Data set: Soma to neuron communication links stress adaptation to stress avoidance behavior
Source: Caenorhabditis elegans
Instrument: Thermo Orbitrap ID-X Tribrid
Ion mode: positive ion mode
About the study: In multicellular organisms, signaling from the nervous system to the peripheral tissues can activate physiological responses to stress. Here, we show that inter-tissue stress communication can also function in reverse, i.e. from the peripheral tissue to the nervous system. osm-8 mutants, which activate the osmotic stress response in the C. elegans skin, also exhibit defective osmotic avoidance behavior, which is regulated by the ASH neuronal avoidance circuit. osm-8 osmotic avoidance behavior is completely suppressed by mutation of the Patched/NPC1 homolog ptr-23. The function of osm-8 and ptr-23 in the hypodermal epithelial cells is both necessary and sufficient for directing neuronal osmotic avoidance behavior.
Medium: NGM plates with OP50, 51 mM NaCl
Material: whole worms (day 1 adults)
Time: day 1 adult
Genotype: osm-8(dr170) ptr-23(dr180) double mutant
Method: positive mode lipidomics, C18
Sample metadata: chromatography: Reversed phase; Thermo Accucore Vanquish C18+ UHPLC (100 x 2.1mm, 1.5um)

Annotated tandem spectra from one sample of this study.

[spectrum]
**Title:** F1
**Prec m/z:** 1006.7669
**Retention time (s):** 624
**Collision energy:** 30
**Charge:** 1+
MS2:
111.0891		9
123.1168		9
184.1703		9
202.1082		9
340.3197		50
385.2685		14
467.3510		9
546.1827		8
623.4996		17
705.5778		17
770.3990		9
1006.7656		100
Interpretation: No confident match or formula.

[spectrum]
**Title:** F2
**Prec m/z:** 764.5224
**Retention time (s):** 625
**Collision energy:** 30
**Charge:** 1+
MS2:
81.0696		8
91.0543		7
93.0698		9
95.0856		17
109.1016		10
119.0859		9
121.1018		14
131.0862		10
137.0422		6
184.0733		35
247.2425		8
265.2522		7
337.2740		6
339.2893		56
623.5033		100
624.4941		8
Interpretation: Ion formula C43H75NO8P+; adduct and structure open. Likely class: Glycerophospholipids. (p = 1.00).
Fragment ions: 81.0696 = C6H9+; 91.0543 = C7H7+; 93.0698 = C7H9+; 95.0856 = C7H11+; 109.1016 = C8H13+; 119.0859 = C9H11+; 121.1018 = C9H13+; 131.0862 = C10H11+; 184.0733 = C5H15NO4P+; 247.2425 = C18H31+; 265.2522 = C18H33O+; 337.2740 = C21H37O3+; 339.2893 = C21H39O3+; 623.5033 = C41H67O4+

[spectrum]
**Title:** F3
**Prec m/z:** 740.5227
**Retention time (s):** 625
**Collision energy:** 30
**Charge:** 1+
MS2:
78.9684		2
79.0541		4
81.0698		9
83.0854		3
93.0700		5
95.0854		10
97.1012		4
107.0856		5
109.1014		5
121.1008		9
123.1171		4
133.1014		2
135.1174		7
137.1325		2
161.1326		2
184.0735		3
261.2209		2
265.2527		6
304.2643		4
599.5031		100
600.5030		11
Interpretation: phosphatidylethanolamine; PE 36:4; C41H74NO8P; [M+H]+.
Fragment ions: 81.0698 = C6H9+; 93.0700 = C7H9+; 95.0854 = C7H11+; 107.0856 = C8H11+; 109.1014 = C8H13+; 121.1008 = C9H13+; 123.1171 = C9H15+; 135.1174 = C10H15+; 265.2527 = C18H33O+; 599.5031 = C39H67O4+

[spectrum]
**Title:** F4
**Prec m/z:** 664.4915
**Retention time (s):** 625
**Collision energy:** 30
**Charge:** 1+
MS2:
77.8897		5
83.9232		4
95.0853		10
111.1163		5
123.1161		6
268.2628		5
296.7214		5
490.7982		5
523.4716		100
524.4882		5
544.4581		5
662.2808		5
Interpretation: [M+H]+ of PE 30:0, C35H70NO8P (rule-based lipid annotation).
Fragment ions: 95.0853 = C7H11+; 111.1163 = C8H15+; 123.1161 = C9H15+; 268.2628 = C17H34NO+; 523.4716 = C33H63O4+

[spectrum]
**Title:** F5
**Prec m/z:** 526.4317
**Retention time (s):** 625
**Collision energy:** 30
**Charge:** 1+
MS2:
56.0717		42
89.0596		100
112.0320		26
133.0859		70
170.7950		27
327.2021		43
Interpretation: C27H60NO8+; most likely C27H56O8 as [M+NH4]+. No structure assigned. Likely class: Organooxygen compounds. (p = 0.95).
Candidates for C27H56O8 [M+NH4]+, with the chance of each: CCCCCCCCCCCCCOCCOCCOCCOCCOCCOCCOCCO (0.30); CC(C)CCCCCCCCCCOCCOCCOCCOCCOCCOCCOCCO (0.07); CCCCCCCCCCCC(C)OCCOCCOCCOCCOCCOCCOCCO (in silico) (0.04); something else (0.59)

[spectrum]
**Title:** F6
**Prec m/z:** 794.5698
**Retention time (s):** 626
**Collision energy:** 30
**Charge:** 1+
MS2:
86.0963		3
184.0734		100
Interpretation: C45H81NO8P+; most likely C45H80NO8P as [M+H]+. No structure assigned. Likely class: Glycerophospholipids. (p = 1.00).
Fragment ions: 184.0734 = C5H15NO4P+

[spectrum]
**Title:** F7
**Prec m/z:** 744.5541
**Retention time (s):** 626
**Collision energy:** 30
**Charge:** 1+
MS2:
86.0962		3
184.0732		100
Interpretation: C41H79NO8P+; most likely C41H78NO8P as [M+H]+. No structure assigned. Likely class: Glycerophospholipids. (p = 1.00).
Fragment ions: 184.0732 = C5H15NO4P+

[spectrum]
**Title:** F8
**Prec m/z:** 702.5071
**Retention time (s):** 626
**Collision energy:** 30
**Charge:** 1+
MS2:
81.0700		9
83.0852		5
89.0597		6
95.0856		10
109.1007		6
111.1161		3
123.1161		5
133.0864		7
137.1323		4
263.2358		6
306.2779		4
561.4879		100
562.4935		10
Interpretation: Lipid: PE 33:2 (C38H72NO8P, [M+H]+).
Fragment ions: 81.0700 = C6H9+; 83.0852 = C6H11+; 95.0856 = C7H11+; 109.1007 = C8H13+; 123.1161 = C9H15+; 137.1323 = C10H17+; 263.2358 = C18H31O+; 561.4879 = C36H65O4+

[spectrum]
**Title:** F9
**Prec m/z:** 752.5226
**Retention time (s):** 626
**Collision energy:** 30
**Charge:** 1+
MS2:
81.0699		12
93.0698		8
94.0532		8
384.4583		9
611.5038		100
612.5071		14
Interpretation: phosphatidylethanolamine; PE 37:5; C42H74NO8P; [M+H]+.
Fragment ions: 81.0699 = C6H9+; 93.0698 = C7H9+; 611.5038 = C40H67O4+

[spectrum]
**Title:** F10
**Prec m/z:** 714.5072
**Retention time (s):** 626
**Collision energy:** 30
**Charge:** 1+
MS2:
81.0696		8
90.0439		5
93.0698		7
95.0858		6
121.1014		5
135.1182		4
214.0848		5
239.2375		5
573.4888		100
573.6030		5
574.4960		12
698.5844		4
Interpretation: Lipid: PE 34:3 (C39H72NO8P, [M+H]+).
Fragment ions: 81.0696 = C6H9+; 93.0698 = C7H9+; 95.0858 = C7H11+; 121.1014 = C9H13+; 239.2375 = C16H31O+; 574.4960 = C33H69NO4P+

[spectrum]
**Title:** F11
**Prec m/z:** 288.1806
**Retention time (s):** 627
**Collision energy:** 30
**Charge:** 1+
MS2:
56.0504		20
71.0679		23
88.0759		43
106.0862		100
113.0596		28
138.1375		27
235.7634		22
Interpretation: Ion formula C14H26NO5+; adduct and structure open. (p = 0.97).
Fragment ions: 88.0759 = C4H10NO+; 106.0862 = C4H12NO2+; 113.0596 = C6H9O2+

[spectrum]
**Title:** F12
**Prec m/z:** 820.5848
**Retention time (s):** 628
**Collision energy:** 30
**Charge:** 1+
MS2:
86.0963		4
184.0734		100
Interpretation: C47H83NO8P+; most likely C47H82NO8P as [M+H]+. No structure assigned. Likely class: Glycerophospholipids. (p = 0.96).
Fragment ions: 184.0734 = C5H15NO4P+
